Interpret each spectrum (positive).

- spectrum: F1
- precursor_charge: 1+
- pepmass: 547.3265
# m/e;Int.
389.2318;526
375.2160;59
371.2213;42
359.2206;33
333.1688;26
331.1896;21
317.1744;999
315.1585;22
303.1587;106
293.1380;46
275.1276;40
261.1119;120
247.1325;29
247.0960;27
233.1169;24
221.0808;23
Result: No annotation. RT 6.9 min.

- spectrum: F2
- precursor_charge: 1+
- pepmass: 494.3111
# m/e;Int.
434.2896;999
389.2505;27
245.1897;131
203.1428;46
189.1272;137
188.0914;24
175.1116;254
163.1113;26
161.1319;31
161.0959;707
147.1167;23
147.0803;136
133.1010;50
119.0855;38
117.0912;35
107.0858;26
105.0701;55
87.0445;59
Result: The ion is C27H44NO7+. Estimated probability 0.93. RT 6.8 min.
Peak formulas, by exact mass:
  87.0445 = C4H7O2+
  105.0701 = C8H9+
  133.1010 = C10H13+
  147.0803 = C10H11O+
  161.0959 = C11H13O+
  175.1116 = C12H15O+
  189.1272 = C13H17O+
  203.1428 = C14H19O+
  245.1897 = C17H25O+
  434.2896 = C25H40NO5+ loss of C2H4O2

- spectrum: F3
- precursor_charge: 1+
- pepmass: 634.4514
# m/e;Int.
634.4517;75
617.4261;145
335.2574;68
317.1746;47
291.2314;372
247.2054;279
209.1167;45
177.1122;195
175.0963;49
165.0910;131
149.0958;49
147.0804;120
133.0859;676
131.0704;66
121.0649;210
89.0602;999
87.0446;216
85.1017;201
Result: Neutral formula C33H60O10 ([M+NH4]+); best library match Nonoxynol-9, SMILES CCCCCCCCCc1ccc(OCCOCCOCCOCCOCCOCCOCCOCCOCCO)cc1. Isomers are not excluded. RT 6.8 min.
Peak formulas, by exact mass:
  85.1017 = C6H13+ (*CCCCCC)
  87.0446 = C4H7O2+
  89.0602 = C4H9O2+ (*CCOCCO)
  121.0649 = C8H9O+
  131.0704 = C6H11O3+
  133.0859 = C6H13O3+ (*CCOCCOCCO)
  147.0804 = C10H11O+
  149.0958 = C10H13O+
  165.0910 = C10H13O2+
  175.0963 = C8H15O4+
  177.1122 = C8H17O4+ (*CCOCCOCCOCCO)
  209.1167 = C12H17O3+
  247.2054 = C17H27O+ (*CCOc1ccc(CCCCCCCCC)cc1)
  291.2314 = C19H31O2+ (*CCOCCOc1ccc(CCCCCCCCC)cc1)
  617.4261 = C33H61O10+ loss of NH3
  634.4517 = C33H64NO10+ (precursor)

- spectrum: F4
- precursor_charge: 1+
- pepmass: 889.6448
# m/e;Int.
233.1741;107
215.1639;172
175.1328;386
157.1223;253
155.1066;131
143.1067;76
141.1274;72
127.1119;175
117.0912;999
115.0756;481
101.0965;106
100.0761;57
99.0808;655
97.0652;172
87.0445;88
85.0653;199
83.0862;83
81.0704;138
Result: The ion is C45H93O16+. Estimated probability 0.94. RT 6.8 min.
Peak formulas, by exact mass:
  81.0704 = C6H9+
  83.0862 = C6H11+
  85.0653 = C5H9O+
  87.0445 = C4H7O2+
  97.0652 = C6H9O+
  99.0808 = C6H11O+
  101.0965 = C6H13O+
  115.0756 = C6H11O2+
  117.0912 = C6H13O2+
  127.1119 = C8H15O+
  141.1274 = C9H17O+
  143.1067 = C8H15O2+
  155.1066 = C9H15O2+
  157.1223 = C9H17O2+
  175.1328 = C9H19O3+
  215.1639 = C12H23O3+

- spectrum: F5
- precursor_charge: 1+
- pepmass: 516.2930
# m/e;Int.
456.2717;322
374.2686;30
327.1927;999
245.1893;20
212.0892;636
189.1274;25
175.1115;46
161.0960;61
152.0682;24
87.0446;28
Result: The ion is C27H43NNaO7+. This ion alone may not settle the call. Estimated probability 0.90. RT 6.7 min.
Peak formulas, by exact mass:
  161.0960 = C11H13O+
  175.1115 = C12H15O+
  212.0892 = C8H15NNaO4+
  327.1927 = C19H28NaO3+
  456.2717 = C25H39NNaO5+ loss of C2H4O2

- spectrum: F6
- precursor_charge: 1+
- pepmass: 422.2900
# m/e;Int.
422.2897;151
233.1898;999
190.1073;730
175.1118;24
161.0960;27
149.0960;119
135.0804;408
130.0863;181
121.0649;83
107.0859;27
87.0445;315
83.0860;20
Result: Ion formula probably C24H40NO5+. Estimated probability 0.89. RT 6.9 min.
Peak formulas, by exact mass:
  87.0445 = C4H7O2+
  121.0649 = C8H9O+
  130.0863 = C6H12NO2+
  135.0804 = C9H11O+
  149.0960 = C10H13O+
  190.1073 = C8H16NO4+
  233.1898 = C16H25O+
  422.2897 = C24H40NO5+ (precursor)

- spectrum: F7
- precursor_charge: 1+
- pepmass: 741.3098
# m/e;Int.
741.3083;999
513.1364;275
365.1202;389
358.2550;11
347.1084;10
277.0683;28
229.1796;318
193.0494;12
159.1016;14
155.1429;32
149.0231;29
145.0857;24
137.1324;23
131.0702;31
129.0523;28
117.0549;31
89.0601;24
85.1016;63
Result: C37H50NaO14+; most likely C37H50O14 as [M+Na]+. No structure assigned. Estimated probability 0.90. RT 6.7 min.
Peak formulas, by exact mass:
  85.1016 = C6H13+
  89.0601 = C4H9O2+
  117.0549 = C5H9O3+
  129.0523 = C4H10NaO3+
  131.0702 = C6H11O3+
  137.1324 = C10H17+
  145.0857 = C7H13O3+
  149.0231 = C8H5O3+
  155.1429 = C10H19O+
  229.1796 = C13H25O3+
  277.0683 = C12H14NaO6+
  365.1202 = C16H22NaO8+
  513.1364 = C24H26NaO11+
  741.3083 = C37H50NaO14+ (precursor)

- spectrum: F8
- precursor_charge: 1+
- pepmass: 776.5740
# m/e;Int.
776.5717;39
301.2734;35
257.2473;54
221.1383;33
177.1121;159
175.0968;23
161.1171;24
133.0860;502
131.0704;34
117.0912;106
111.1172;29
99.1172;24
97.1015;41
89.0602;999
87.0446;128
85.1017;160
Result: C38H82NO14+; most likely C38H78O14 as [M+NH4]+. No structure assigned. Class: Organooxygen compounds. Estimated probability 0.91. RT 6.9 min.
Peak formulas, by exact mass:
  85.1017 = C6H13+
  87.0446 = C4H7O2+
  89.0602 = C4H9O2+
  97.1015 = C7H13+
  117.0912 = C6H13O2+
  133.0860 = C6H13O3+
  177.1121 = C8H17O4+
  257.2473 = C16H33O2+
  776.5717 = C38H82NO14+ (precursor)
Structure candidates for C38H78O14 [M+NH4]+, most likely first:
  CCCCCCCCCCCCOCCOCCOCCOCCOCCOCCOCCOCCOCCOCCOCCOCCOCCO 0.30
  not listed 0.70

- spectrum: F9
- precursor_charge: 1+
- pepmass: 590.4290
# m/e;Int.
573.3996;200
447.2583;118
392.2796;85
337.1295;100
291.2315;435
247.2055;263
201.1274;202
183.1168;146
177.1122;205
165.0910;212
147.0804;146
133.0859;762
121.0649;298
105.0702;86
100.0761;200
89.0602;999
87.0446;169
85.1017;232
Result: The ion is C31H60NO9+. Estimated probability 1.00. RT 6.8 min.
Peak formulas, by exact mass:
  85.1017 = C6H13+
  87.0446 = C4H7O2+
  105.0702 = C8H9+
  121.0649 = C8H9O+
  147.0804 = C10H11O+
  165.0910 = C10H13O2+
  183.1168 = C14H15+
  201.1274 = C14H17O+
  247.2055 = C17H27O+
  291.2315 = C19H31O2+
  447.2583 = C22H39O9+
  573.3996 = C31H57O9+ loss of NH3

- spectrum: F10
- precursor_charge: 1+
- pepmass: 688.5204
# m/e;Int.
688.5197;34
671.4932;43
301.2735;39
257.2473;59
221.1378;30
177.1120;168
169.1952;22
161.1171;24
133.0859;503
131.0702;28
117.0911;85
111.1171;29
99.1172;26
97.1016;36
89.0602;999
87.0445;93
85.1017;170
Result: Level 3: related to the [M+NH4]+ ion of Polidocanol, CCCCCCCCCCCCOCCOCCOCCOCCOCCOCCOCCOCCOCCO, with +C4H8O2 (+88.0524 Da). That gives C34H70O12 ([M+NH4]+). The formula is firmer than the structure. RT 6.9 min.
Peak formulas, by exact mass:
  85.1017 = C6H13+
  87.0445 = C4H7O2+
  89.0602 = C4H9O2+
  97.1016 = C7H13+
  99.1172 = C7H15+
  111.1171 = C8H15+
  117.0911 = C6H13O2+
  131.0702 = C6H11O3+
  133.0859 = C6H13O3+
  161.1171 = C8H17O3+
  169.1952 = C12H25+
  177.1120 = C8H17O4+
  257.2473 = C16H33O2+
  301.2735 = C18H37O3+
  671.4932 = C34H71O12+ loss of NH3
  688.5197 = C34H74NO12+ (precursor)

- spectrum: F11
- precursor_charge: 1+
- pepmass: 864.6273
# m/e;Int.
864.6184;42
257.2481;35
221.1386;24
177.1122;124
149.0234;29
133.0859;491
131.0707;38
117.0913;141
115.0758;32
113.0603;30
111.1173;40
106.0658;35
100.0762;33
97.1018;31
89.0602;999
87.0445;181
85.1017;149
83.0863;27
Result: C42H90NO16+; most likely C42H86O16 as [M+NH4]+. No structure assigned. Estimated probability 0.90. RT 6.9 min.
Peak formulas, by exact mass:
  85.1017 = C6H13+
  87.0445 = C4H7O2+
  89.0602 = C4H9O2+
  111.1173 = C8H15+
  117.0913 = C6H13O2+
  133.0859 = C6H13O3+
  177.1122 = C8H17O4+
  864.6184 = C42H90NO16+ (precursor)
Structure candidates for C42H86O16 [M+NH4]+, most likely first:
  CCCCCCCCCCCCOCCOCCOCCOCCOCCOCCOCCOCCOCCOCCOCCOCCOCCOCCOCCO 0.30
  not listed 0.70

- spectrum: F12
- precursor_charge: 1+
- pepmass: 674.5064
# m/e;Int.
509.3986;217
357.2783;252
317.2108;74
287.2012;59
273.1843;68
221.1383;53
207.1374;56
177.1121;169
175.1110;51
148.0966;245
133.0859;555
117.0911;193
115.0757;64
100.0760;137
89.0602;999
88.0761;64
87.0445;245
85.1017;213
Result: The ion is C33H72NO12+. Estimated probability 1.00. RT 6.8 min.
Peak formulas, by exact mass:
  85.1017 = C6H13+
  87.0445 = C4H7O2+
  89.0602 = C4H9O2+
  115.0757 = C6H11O2+
  117.0911 = C6H13O2+
  133.0859 = C6H13O3+
  177.1121 = C8H17O4+
  221.1383 = C10H21O5+
  287.2012 = C19H27O2+
  317.2108 = C20H29O3+
  357.2783 = C24H37O2+

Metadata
Organisms in the study include: Streptomyces, Micromonospora, Actinomadura, Verrucosispora
Mass spectrometer: Q Exactive
Study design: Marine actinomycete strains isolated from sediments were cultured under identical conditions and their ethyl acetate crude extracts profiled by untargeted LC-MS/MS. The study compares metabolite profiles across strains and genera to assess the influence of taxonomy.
Time: 7 days
Medium: medium A1
Material: bacterial culture crude extract
Strain: PTE-011
Method: Q Exactive, C18, positive mode
Extract: ethyl acetate
Title: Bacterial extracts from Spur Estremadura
Tags: Spur Estremadura, Bacteria, Marine bacteria
Accession: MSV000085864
